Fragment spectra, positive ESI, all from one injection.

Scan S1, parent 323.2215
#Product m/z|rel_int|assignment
67.055|30|C5H7+
79.054|37|C6H7+
81.070|77|C6H9+
91.054|29|C7H7+
93.070|51|C7H9+
95.049|30|C6H7O+
95.086|100|C7H11+
107.049|29|C7H7O+
107.086|32|C8H11+
109.065|61|C7H9O+
119.086|35|C9H11+
121.101|64|
131.086|31|
135.081|33|C9H11O+
137.096|28|C9H13O+
149.096|65|C10H13O+
155.107|42|C9H15O2+
163.076|51|C10H11O2+
Ion C19H31O4+, likely [M+H]+ of C19H30O4; structure open. (p = 0.84). RT 4.2 min.

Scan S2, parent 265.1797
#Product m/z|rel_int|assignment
81.070|31|C6H9+
91.054|30|C7H7+
93.070|31|C7H9+
95.086|24|C7H11+
105.070|23|C8H9+
107.086|22|C8H11+
119.086|21|C9H11+
121.065|23|C8H9O+
131.086|35|
157.101|33|
173.133|41|C13H17+ (C3H8O3 lost)
175.112|33|C12H15O+ (C4H10O2 lost)
181.101|46|C14H13+ (C2H12O3 lost)
191.143|100|C13H19O+ (C3H6O2 lost)
195.117|82|C15H15+ (CH10O3 lost)
209.133|25|
215.143|26|C15H19O+ (CH6O2 lost)
223.149|21|
Composition C16H25O3+; not identified further. (p = 0.97). RT 4.2 min.

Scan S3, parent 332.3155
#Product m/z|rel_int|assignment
56.050|6|C3H6N+
57.070|5|C4H9+
58.066|5|C3H8N+
71.086|6|C5H11+
74.060|8|C3H8NO+
81.070|7|C6H9+
88.076|10|C4H10NO+
91.054|4|C7H7+
93.070|8|C7H9+
95.086|4|C7H11+
105.070|4|C8H9+
107.086|4|C8H11+
118.086|4|C5H12NO2+
122.081|9|C4H12NO3+
145.101|4|
149.133|5|C11H17+
284.295|35|C18H38NO+ (CH4O2 lost)
332.316|100|C19H42NO3+ precursor
Tentative composition C19H42NO3+. (p = 0.67). RT 4.2 min.

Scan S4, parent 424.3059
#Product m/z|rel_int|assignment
67.055|58|C5H7+
79.054|72|C6H7+
81.070|81|C6H9+
91.054|97|C7H7+
93.070|91|C7H9+
105.070|85|C8H9+
107.086|58|C8H11+
117.070|84|C9H9+
119.086|85|C9H11+
129.070|78|C10H9+
131.086|100|
133.101|50|
143.086|76|C11H11+
145.101|54|
147.081|54|C10H11O+
157.101|63|C12H13+
169.101|51|C13H13+
171.117|52|C13H15+
Ion C24H42NO5+, likely [M+NH4]+ of C24H38O5; structure open. (p = 0.93). RT 4.2 min.

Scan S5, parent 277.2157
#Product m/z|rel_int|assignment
55.055|21|C4H7+
67.055|31|C5H7+
69.070|27|C5H9+
79.054|43|C6H7+
81.070|42|C6H9+
91.054|35|C7H7+
93.070|100|C7H9+
95.086|31|C7H11+
105.070|41|C8H9+
107.086|45|C8H11+
119.086|36|C9H11+
121.101|34|
133.101|29|
147.117|33|C11H15+
161.133|22|C12H17+
163.148|20|C12H19+
175.148|19|C13H19+
277.216|53|C18H29O2+ precursor
Composition C18H29O2+; not identified further. (p = 1.00). RT 4.2 min.

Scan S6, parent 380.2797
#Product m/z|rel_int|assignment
67.055|71|C5H7+
69.070|52|C5H9+
79.054|62|C6H7+
81.070|100|C6H9+
91.054|68|C7H7+
93.070|73|C7H9+
95.086|66|C7H11+
105.070|58|C8H9+
107.086|62|C8H11+
117.070|35|C9H9+
119.086|63|C9H11+
121.101|54|
131.086|45|
133.101|52|
135.117|54|C10H15+
137.060|80|C8H9O2+
147.117|46|C11H15+
348.266|53|
Composition C22H38NO4+; not identified further. (p = 1.00). RT 4.2 min.

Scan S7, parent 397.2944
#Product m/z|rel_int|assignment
67.055|3|
69.070|93|C5H9+
81.070|6|C6H9+
95.086|5|C7H11+
101.096|100|C6H13O+
147.117|4|C11H15+
183.138|4|C11H19O2+
319.263|4|
347.258|13|C22H35O3+ (CH6O2 lost)
359.220|4|
379.284|5|C23H39O4+ (H2O lost)
Ion C23H41O5+, likely [M+H]+ of C23H40O5; structure open. (p = 0.80). RT 4.3 min.

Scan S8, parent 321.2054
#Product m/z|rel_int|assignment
79.054|11|C6H7+
81.070|17|C6H9+
93.070|15|C7H9+
95.086|16|C7H11+
97.065|19|C6H9O+
107.086|15|C8H11+
121.101|11|
123.080|10|C8H11O+
131.086|10|
135.081|14|C9H11O+
137.060|100|C8H9O2+
159.117|13|C12H15+
161.133|19|C12H17+
173.133|15|C13H17+
267.174|12|C19H23O+ (3 H2O lost)
285.185|16|C19H25O2+ (2 H2O lost)
303.195|96|C19H27O3+ (H2O lost)
304.199|11|
Ion C19H29O4+, likely [M+H]+ of C19H28O4; structure open. (p = 0.81). RT 4.3 min.

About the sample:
Source given for the study: environmental samples
Acquired on: Q Exactive
Preparation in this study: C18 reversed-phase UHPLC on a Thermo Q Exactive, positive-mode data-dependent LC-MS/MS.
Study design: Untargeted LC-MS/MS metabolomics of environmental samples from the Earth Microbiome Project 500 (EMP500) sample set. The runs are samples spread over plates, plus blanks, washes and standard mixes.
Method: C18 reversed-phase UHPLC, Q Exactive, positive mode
Study: EMP 500 Metabolomics
Repository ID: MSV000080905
